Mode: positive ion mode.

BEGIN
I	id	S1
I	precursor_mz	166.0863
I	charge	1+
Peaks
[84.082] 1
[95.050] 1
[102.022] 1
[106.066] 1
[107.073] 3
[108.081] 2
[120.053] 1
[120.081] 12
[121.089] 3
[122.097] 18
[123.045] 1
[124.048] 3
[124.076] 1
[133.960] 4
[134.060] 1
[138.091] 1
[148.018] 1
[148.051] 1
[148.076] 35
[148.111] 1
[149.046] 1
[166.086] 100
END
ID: Ion C9H12NO2+, likely [M+H]+ of C9H11NO2; structure open. Confidence 0.83. Eluted at 48 s.
Annotated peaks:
- 108.081 = C7H10N+ loss of C2H2O2
- 120.081 = C8H10N+ loss of CH2O2
- 122.097 = C8H12N+ loss of CO2
- 138.091 = C8H12NO+ loss of CO
- 148.076 = C9H10NO+ loss of H2O
- 166.086 = C9H12NO2+ (precursor)

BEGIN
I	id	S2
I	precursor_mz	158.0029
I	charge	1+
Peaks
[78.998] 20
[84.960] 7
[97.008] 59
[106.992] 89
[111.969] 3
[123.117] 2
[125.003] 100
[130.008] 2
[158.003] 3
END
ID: Not annotated. Eluted at 52 s.

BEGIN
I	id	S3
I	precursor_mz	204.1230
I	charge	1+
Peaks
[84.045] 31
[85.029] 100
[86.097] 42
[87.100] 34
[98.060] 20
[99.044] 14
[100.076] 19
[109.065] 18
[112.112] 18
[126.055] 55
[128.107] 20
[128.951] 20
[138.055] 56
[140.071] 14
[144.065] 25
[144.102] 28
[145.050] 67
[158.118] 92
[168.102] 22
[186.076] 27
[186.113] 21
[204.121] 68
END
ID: Composition C9H18NO4+; not identified further. Confidence 1.00. Eluted at 56 s.
Annotated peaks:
- 84.045 = C4H6NO+
- 85.029 = C4H5O2+
- 86.097 = C5H12N+
- 98.060 = C5H8NO+
- 99.044 = C5H7O2+
- 100.076 = C5H10NO+
- 109.065 = C7H9O+ loss of C2H9NO3
- 112.112 = C7H14N+ loss of C2H4O4
- 126.055 = C6H8NO2+ loss of C3H10O2
- 128.107 = C7H14NO+ loss of C2H4O3
- 138.055 = C7H8NO2+ loss of C2H10O2
- 140.071 = C7H10NO2+ loss of C2H8O2
- 144.065 = C6H10NO3+ loss of C3H8O
- 144.102 = C7H14NO2+ loss of C2H4O2
- 145.050 = C6H9O4+ loss of C3H9N
- 158.118 = C8H16NO2+ loss of CH2O2
- 168.102 = C9H14NO2+ loss of 2 H2O
- 186.113 = C9H16NO3+ loss of H2O

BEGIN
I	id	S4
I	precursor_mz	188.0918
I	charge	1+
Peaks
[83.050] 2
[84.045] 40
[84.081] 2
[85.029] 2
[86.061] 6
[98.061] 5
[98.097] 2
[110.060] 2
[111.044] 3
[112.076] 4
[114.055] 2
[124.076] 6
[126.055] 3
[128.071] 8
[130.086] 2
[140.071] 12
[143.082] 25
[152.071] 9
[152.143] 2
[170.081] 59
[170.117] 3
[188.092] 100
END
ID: Composition C8H14NO4+; not identified further. Confidence 1.00. Eluted at 57 s.
Annotated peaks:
- 84.045 = C4H6NO+
- 86.061 = C4H8NO+
- 98.061 = C5H8NO+ loss of C3H6O3
- 111.044 = C6H7O2+ loss of C2H7NO2
- 112.076 = C6H10NO+ loss of C2H4O3
- 124.076 = C7H10NO+ loss of CH2O2 + H2O
- 126.055 = C6H8NO2+ loss of C2H6O2
- 128.071 = C6H10NO2+ loss of C2H4O2
- 140.071 = C7H10NO2+ loss of CH4O2
- 152.071 = C8H10NO2+ loss of 2 H2O
- 170.081 = C8H12NO3+ loss of H2O
- 188.092 = C8H14NO4+ (precursor)

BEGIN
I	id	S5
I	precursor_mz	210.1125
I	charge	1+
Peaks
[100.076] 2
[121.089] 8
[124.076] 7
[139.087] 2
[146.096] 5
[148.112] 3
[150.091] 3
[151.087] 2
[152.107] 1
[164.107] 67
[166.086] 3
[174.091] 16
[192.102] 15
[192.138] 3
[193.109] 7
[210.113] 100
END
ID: Ion C11H16NO3+, likely [M+H]+ of C11H15NO3; structure open. Confidence 0.92. Eluted at 57 s.
Annotated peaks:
- 124.076 = C7H10NO+ loss of C4H6O2
- 146.096 = C10H12N+ loss of CH2O2 + H2O
- 148.112 = C10H14N+ loss of CH2O3
- 150.091 = C9H12NO+ loss of C2H4O2
- 164.107 = C10H14NO+ loss of CH2O2
- 166.086 = C9H12NO2+ loss of C2H4O
- 174.091 = C11H12NO+ loss of 2 H2O
- 192.102 = C11H14NO2+ loss of H2O
- 210.113 = C11H16NO3+ (precursor)

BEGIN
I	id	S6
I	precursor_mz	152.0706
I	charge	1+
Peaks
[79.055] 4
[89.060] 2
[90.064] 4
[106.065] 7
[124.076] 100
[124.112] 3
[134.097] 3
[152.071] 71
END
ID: Composition C8H10NO2+; not identified further. Class: Pyridines and derivatives. Confidence 1.00. Eluted at 57 s.
Annotated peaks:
- 106.065 = C7H8N+ loss of CH2O2
- 124.076 = C7H10NO+ loss of CO
- 152.071 = C8H10NO2+ (precursor)

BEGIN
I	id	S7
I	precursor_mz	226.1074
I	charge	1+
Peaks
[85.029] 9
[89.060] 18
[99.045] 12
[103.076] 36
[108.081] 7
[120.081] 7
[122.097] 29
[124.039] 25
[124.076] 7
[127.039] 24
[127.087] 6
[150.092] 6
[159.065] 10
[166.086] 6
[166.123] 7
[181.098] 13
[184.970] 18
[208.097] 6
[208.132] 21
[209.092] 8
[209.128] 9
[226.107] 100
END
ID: Formula only (level 4): C11H15NO4, [M+H]+. Eluted at 59 s.
Annotated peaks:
- 85.029 = C4H5O2+
- 89.060 = C4H9O2+
- 99.045 = C5H7O2+
- 103.076 = C5H11O2+
- 108.081 = C7H10N+
- 120.081 = C8H10N+
- 122.097 = C8H12N+
- 124.039 = C6H6NO2+
- 124.076 = C7H10NO+
- 127.039 = C6H7O3+ loss of C5H9NO
- 150.092 = C9H12NO+ loss of C2H4O3
- 159.065 = C7H11O4+ loss of C4H5N
- 166.086 = C9H12NO2+ loss of C2H4O2
- 208.097 = C11H14NO3+ loss of H2O
- 226.107 = C11H16NO4+ (precursor)

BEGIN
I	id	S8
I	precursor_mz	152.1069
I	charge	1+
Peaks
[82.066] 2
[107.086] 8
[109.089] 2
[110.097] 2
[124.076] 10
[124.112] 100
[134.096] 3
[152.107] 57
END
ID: Composition C9H14NO+; not identified further. Confidence 0.99. Eluted at 68 s.
Annotated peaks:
- 107.086 = C8H11+ loss of CH3NO
- 124.076 = C7H10NO+ loss of C2H4
- 124.112 = C8H14N+ loss of CO
- 152.107 = C9H14NO+ (precursor)

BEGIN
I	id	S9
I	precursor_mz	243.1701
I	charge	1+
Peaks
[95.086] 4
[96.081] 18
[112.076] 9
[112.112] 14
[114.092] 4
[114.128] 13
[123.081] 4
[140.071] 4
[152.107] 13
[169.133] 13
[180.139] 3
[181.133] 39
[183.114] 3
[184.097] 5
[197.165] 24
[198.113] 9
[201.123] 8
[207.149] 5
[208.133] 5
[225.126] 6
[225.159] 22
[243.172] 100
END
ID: Composition C12H23N2O3+; not identified further. Confidence 0.98. Eluted at 69 s.
Annotated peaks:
- 95.086 = C7H11+
- 96.081 = C6H10N+
- 112.076 = C6H10NO+
- 112.112 = C7H14N+
- 114.092 = C6H12NO+
- 114.128 = C7H16N+
- 140.071 = C7H10NO2+
- 152.107 = C9H14NO+ loss of C3H9NO2
- 169.133 = C9H17N2O+ loss of C3H6O2
- 180.139 = C11H18NO+ loss of CH5NO2
- 181.133 = C10H17N2O+ loss of C2H6O2
- 183.114 = C9H15N2O2+ loss of C3H8O
- 184.097 = C9H14NO3+ loss of C3H9N
- 197.165 = C11H21N2O+ loss of CH2O2
- 198.113 = C10H16NO3+ loss of C2H7N
- 201.123 = C9H17N2O3+ loss of C3H6
- 207.149 = C12H19N2O+ loss of 2 H2O
- 208.133 = C12H18NO2+ loss of H2O + NH3
- 225.159 = C12H21N2O2+ loss of H2O
- 243.172 = C12H23N2O3+ (precursor)

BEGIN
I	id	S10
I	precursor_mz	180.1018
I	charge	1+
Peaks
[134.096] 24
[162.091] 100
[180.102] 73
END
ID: Composition C10H14NO2+; not identified further. Confidence 0.99. Eluted at 71 s.
Annotated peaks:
- 134.096 = C9H12N+ loss of CH2O2
- 162.091 = C10H12NO+ loss of H2O
- 180.102 = C10H14NO2+ (precursor)

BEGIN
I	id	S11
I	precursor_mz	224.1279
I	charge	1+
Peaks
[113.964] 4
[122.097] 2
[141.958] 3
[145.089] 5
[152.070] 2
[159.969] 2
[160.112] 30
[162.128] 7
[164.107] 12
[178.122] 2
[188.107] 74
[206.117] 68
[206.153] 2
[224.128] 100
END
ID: Composition C12H18NO3+; not identified further. Confidence 1.00. Eluted at 76 s.
Annotated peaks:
- 160.112 = C11H14N+ loss of CH2O2 + H2O
- 162.128 = C11H16N+ loss of CH2O3
- 164.107 = C10H14NO+ loss of C2H4O2
- 188.107 = C12H14NO+ loss of 2 H2O
- 206.117 = C12H16NO2+ loss of H2O
- 224.128 = C12H18NO3+ (precursor)

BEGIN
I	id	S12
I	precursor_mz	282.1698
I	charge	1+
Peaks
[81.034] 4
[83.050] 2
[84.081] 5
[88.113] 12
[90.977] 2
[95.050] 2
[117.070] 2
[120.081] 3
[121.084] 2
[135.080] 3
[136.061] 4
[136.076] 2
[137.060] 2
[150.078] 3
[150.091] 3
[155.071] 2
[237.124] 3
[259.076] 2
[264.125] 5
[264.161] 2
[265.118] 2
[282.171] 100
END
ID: Composition C15H24NO4+; not identified further. Confidence 1.00. Eluted at 77 s.
Annotated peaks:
- 81.034 = C5H5O+
- 83.050 = C5H7O+
- 84.081 = C5H10N+
- 88.113 = C5H14N+
- 95.050 = C6H7O+
- 117.070 = C9H9+
- 120.081 = C8H10N+
- 135.080 = C9H11O+
- 136.061 = C4H10NO4+
- 136.076 = C8H10NO+
- 137.060 = C8H9O2+
- 150.091 = C9H12NO+
- 155.071 = C8H11O3+
- 264.161 = C15H22NO3+ loss of H2O
- 282.171 = C15H24NO4+ (precursor)

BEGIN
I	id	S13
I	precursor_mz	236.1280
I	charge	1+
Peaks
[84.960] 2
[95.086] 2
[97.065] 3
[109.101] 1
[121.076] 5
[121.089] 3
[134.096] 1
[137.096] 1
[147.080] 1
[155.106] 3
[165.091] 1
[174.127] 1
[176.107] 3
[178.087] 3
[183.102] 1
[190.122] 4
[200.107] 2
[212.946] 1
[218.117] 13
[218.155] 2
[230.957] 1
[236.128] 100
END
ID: Composition C13H18NO3+; not identified further. Confidence 0.98. Eluted at 86 s.
Annotated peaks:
- 95.086 = C7H11+
- 97.065 = C6H9O+
- 109.101 = C8H13+
- 134.096 = C9H12N+
- 137.096 = C9H13O+ loss of C4H5NO2
- 147.080 = C10H11O+ loss of C3H7NO2
- 155.106 = C9H15O2+ loss of C4H3NO
- 165.091 = C10H13O2+ loss of C3H5NO
- 176.107 = C11H14NO+ loss of C2H4O2
- 178.087 = C10H12NO2+ loss of C3H6O
- 183.102 = C10H15O3+ loss of C3H3N
- 200.107 = C13H14NO+ loss of 2 H2O
- 218.117 = C13H16NO2+ loss of H2O
- 236.128 = C13H18NO3+ (precursor)

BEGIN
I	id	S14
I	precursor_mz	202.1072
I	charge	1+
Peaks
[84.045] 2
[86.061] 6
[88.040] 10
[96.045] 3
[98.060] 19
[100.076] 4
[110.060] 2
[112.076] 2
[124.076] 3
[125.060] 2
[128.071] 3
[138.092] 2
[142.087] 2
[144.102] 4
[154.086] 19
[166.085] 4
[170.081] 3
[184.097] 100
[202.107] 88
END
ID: Composition C9H16NO4+; not identified further. Confidence 1.00. Eluted at 93 s.
Annotated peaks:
- 86.061 = C4H8NO+
- 88.040 = C3H6NO2+
- 98.060 = C5H8NO+
- 154.086 = C8H12NO2+ loss of CH4O2
- 184.097 = C9H14NO3+ loss of H2O
- 202.107 = C9H16NO4+ (precursor)

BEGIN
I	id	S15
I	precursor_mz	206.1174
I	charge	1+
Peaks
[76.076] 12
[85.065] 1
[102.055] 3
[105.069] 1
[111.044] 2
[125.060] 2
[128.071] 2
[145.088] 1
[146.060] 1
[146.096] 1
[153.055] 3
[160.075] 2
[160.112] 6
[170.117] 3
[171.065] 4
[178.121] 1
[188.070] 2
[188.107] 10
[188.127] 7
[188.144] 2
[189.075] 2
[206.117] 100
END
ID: Composition C12H16NO2+; not identified further. Confidence 0.98. Eluted at 93 s.
Annotated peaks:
- 76.076 = C3H10NO+
- 85.065 = C5H9O+
- 102.055 = C4H8NO2+
- 105.069 = C8H9+
- 111.044 = C6H7O2+ loss of C6H9N
- 125.060 = C7H9O2+ loss of C5H7N
- 128.071 = C6H10NO2+ loss of C6H6
- 146.060 = C9H8NO+ loss of C3H8O
- 146.096 = C10H12N+ loss of C2H4O2
- 160.112 = C11H14N+ loss of CH2O2
- 188.107 = C12H14NO+ loss of H2O
- 206.117 = C12H16NO2+ (precursor)

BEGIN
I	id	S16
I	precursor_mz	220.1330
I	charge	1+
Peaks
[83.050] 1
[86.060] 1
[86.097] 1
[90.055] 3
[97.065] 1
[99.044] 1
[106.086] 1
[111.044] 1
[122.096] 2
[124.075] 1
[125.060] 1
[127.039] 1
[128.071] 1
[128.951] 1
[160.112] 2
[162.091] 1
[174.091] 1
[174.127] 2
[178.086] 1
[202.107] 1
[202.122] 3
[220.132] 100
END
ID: Composition C13H18NO2+; not identified further. Confidence 0.98. Eluted at 102 s.
Annotated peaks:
- 83.050 = C5H7O+
- 86.060 = C4H8NO+
- 86.097 = C5H12N+
- 90.055 = C3H8NO2+
- 97.065 = C6H9O+
- 99.044 = C5H7O2+
- 106.086 = C4H12NO2+
- 111.044 = C6H7O2+
- 122.096 = C8H12N+ loss of C5H6O2
- 124.075 = C7H10NO+ loss of C6H8O
- 125.060 = C7H9O2+ loss of C6H9N
- 128.071 = C6H10NO2+ loss of C7H8
- 160.112 = C11H14N+ loss of C2H4O2
- 174.091 = C11H12NO+ loss of C2H6O
- 174.127 = C12H16N+ loss of CH2O2
- 178.086 = C10H12NO2+ loss of C3H6
- 202.122 = C13H16NO+ loss of H2O
- 220.132 = C13H18NO2+ (precursor)
Possible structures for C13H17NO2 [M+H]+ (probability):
- N-(2-ethylphenyl)-4-oxopentanamide, CCc1ccccc1NC(=O)CCC(C)=O, p=6%
- N-(4-ethylphenyl)-4-oxopentanamide, CCc1ccc(NC(=O)CCC(C)=O)cc1, p=5%
- CC(=O)CCC(=O)c1c(C)cc2n1CCC2, p=5%
- not listed, p=84%

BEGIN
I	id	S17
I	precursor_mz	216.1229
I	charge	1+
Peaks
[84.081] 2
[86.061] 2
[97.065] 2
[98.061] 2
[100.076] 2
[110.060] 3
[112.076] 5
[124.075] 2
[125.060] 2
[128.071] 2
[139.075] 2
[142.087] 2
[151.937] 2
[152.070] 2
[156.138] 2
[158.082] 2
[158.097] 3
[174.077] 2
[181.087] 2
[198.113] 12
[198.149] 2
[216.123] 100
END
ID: Composition C10H18NO4+; not identified further. Confidence 0.99. Eluted at 102 s.
Annotated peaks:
- 84.081 = C5H10N+
- 86.061 = C4H8NO+
- 97.065 = C6H9O+
- 98.061 = C5H8NO+
- 100.076 = C5H10NO+
- 110.060 = C6H8NO+
- 112.076 = C6H10NO+
- 124.075 = C7H10NO+ loss of C3H8O3
- 125.060 = C7H9O2+ loss of C3H9NO2
- 128.071 = C6H10NO2+ loss of C4H8O2
- 139.075 = C8H11O2+ loss of C2H7NO2
- 142.087 = C7H12NO2+ loss of C3H6O2
- 152.070 = C8H10NO2+ loss of C2H8O2
- 158.082 = C7H12NO3+ loss of C3H6O
- 174.077 = C7H12NO4+ loss of C3H6
- 181.087 = C10H13O3+ loss of H2O + NH3
- 198.113 = C10H16NO3+ loss of H2O
- 216.123 = C10H18NO4+ (precursor)

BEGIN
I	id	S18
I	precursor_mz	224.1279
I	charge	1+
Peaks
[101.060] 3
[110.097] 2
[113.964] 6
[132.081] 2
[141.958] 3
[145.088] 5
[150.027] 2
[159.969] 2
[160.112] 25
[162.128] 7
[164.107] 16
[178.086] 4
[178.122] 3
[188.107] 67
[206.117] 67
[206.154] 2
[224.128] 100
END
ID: Composition C12H18NO3+; not identified further. Confidence 1.00. Eluted at 104 s.
Annotated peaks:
- 160.112 = C11H14N+ loss of CH2O2 + H2O
- 162.128 = C11H16N+ loss of CH2O3
- 164.107 = C10H14NO+ loss of C2H4O2
- 178.086 = C10H12NO2+ loss of C2H6O
- 188.107 = C12H14NO+ loss of 2 H2O
- 206.117 = C12H16NO2+ loss of H2O
- 224.128 = C12H18NO3+ (precursor)

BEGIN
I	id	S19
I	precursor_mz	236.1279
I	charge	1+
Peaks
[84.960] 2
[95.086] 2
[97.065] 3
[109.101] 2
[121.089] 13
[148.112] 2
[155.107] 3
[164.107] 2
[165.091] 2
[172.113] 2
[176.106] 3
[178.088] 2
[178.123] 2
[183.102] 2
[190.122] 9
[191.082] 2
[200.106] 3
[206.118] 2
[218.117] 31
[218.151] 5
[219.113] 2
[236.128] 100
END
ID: Ion C13H18NO3+, likely [M+H]+ of C13H17NO3; structure open. Confidence 0.84. Eluted at 113 s.
Annotated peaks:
- 95.086 = C7H11+
- 97.065 = C6H9O+
- 109.101 = C8H13+
- 148.112 = C10H14N+ loss of C3H4O3
- 155.107 = C9H15O2+ loss of C4H3NO
- 164.107 = C10H14NO+ loss of C3H4O2
- 165.091 = C10H13O2+ loss of C3H5NO
- 172.113 = C12H14N+ loss of CH2O2 + H2O
- 178.123 = C11H16NO+ loss of C2H2O2
- 183.102 = C10H15O3+ loss of C3H3N
- 190.122 = C12H16NO+ loss of CH2O2
- 200.106 = C13H14NO+ loss of 2 H2O
- 206.118 = C12H16NO2+ loss of CH2O
- 218.117 = C13H16NO2+ loss of H2O
- 236.128 = C13H18NO3+ (precursor)
Possible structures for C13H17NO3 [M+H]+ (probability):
- Virosine B, O=C1C=C2CC3C(O)CC2(O1)C1CCCCN31, p=26%
- O=C1C=C2CC3C(O)CC4(CCCCN34)C2O1, p=4%
- O=C1C=C2CC(O)C3CC2(O1)C1CCCCN31, p=3%
- not listed, p=67%

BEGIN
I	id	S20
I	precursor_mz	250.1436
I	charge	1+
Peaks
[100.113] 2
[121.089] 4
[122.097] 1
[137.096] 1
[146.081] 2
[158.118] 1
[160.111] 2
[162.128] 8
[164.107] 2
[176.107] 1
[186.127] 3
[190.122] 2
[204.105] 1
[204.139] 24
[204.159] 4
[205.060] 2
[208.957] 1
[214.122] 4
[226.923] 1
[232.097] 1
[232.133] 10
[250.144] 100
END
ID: Composition C14H20NO3+; not identified further. Confidence 0.99. Eluted at 115 s.
Annotated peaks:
- 100.113 = C6H14N+
- 122.097 = C8H12N+
- 137.096 = C9H13O+
- 146.081 = C6H12NO3+
- 158.118 = C8H16NO2+ loss of C6H4O
- 162.128 = C11H16N+ loss of C3H4O3
- 164.107 = C10H14NO+ loss of C4H6O2
- 176.107 = C11H14NO+ loss of C3H6O2
- 186.127 = C13H16N+ loss of CH2O2 + H2O
- 204.139 = C13H18NO+ loss of CH2O2
- 214.122 = C14H16NO+ loss of 2 H2O
- 232.133 = C14H18NO2+ loss of H2O
- 250.144 = C14H20NO3+ (precursor)

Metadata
Source given for the study: environmental samples
Mass spectrometer: Q Exactive
Study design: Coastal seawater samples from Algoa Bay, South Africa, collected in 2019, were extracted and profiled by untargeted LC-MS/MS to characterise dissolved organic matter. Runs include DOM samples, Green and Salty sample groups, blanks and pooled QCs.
Preparation in this study: Seawater solid-phase extraction on PPL cartridges, analysed by untargeted LC-MS/MS on a Q Exactive.
Material: coastal sea water DOM
Extract: PPL solid-phase extraction
Project: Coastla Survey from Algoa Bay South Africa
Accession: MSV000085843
